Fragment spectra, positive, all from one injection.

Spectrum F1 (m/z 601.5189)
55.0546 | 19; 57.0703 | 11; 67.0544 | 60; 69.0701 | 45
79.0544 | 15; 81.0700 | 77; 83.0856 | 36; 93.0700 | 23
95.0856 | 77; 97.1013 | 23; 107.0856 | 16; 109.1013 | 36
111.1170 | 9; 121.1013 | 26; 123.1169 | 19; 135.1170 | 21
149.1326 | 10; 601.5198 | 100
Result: Fragment formulas: 95.0856 C7H11+, 81.0700 C6H9+. Composition C39H69O4+; not identified further. Likely class: Glycerolipids. It comes off at 11.5 min.

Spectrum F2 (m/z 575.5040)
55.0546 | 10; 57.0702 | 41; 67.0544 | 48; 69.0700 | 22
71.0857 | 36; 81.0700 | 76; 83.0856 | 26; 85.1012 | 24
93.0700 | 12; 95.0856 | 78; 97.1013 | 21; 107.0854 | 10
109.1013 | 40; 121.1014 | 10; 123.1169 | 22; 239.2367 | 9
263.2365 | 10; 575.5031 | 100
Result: Peaks explained: 95.0856 C7H11+, 81.0700 C6H9+. Likely formula C37H68O5 ([M+H-H2O]+, ion C37H67O4+). Likely class: Glycerolipids. It comes off at 11.5 min.

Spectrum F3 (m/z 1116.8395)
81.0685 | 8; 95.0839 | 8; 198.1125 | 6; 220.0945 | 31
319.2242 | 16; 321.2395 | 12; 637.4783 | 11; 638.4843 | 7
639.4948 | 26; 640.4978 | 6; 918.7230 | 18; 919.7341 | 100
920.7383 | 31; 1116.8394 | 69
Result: Unknown. It comes off at 11.5 min.

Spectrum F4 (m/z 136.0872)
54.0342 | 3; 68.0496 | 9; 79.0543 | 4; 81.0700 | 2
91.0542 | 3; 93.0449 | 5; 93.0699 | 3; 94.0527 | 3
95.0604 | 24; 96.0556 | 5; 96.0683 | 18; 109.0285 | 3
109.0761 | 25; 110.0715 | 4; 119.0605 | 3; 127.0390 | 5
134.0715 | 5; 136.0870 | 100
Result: Fragment formulas: 109.0761 C6H9N2+, 95.0604 C5H7N2+. Composition C7H10N3+; not identified further. It comes off at 11.5 min.

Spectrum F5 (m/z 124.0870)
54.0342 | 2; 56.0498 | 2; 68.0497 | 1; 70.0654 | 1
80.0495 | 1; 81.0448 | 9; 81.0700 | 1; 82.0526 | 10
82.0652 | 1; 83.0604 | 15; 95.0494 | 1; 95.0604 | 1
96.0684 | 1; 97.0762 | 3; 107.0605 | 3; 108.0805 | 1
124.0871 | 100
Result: Fragment formulas: 107.0605 C6H7N2+, 97.0762 C5H9N2+, 83.0604 C4H7N2+, 81.0448 C4H5N2+, 56.0498 C3H6N+, 54.0342 C3H4N+. Composition C6H10N3+; not identified further. It comes off at 11.5 min.

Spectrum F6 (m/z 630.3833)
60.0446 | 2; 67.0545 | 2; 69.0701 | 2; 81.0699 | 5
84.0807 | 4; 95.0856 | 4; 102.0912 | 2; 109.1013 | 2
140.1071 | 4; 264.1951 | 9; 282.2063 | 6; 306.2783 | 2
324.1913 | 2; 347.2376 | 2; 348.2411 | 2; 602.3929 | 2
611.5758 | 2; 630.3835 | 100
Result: Likely formula C31H53N5O7 ([M+Na]+, ion C31H53N5NaO7+). Likely class: Peptidomimetics. Another ion of the same compound would help confirm this. It comes off at 11.5 min.

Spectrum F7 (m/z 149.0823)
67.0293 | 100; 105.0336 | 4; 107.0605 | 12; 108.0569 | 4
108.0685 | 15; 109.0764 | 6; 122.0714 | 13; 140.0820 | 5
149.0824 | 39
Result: Main product ions: 122.0714 C6H8N3+, 67.0293 C3H3N2+. Composition C7H9N4+; not identified further. It comes off at 11.5 min.

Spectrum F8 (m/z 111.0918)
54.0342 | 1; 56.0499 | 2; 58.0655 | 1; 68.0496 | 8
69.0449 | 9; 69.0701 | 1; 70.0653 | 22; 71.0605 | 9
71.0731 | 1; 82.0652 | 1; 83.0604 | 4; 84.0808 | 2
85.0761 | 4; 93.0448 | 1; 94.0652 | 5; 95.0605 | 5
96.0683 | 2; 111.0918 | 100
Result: Assigned ions: 95.0605 C5H7N2+, 94.0652 C6H8N+, 71.0605 C3H7N2+, 70.0653 C4H8N+, 69.0449 C3H5N2+, 68.0496 C4H6N+. Composition C6H11N2+; not identified further. It comes off at 11.4 min.

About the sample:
Organism listed for the study: Alternaria
Instrument: Q Exactive
Sample: extract: ethyl acetate; time: 3 weeks; method: C18 reverse phase, positive ESI, Q Exactive; material: fungal culture extract
Project: Chemical and Genetic Fungal Diversity
Keywords: LCMS, ALTERNARIA
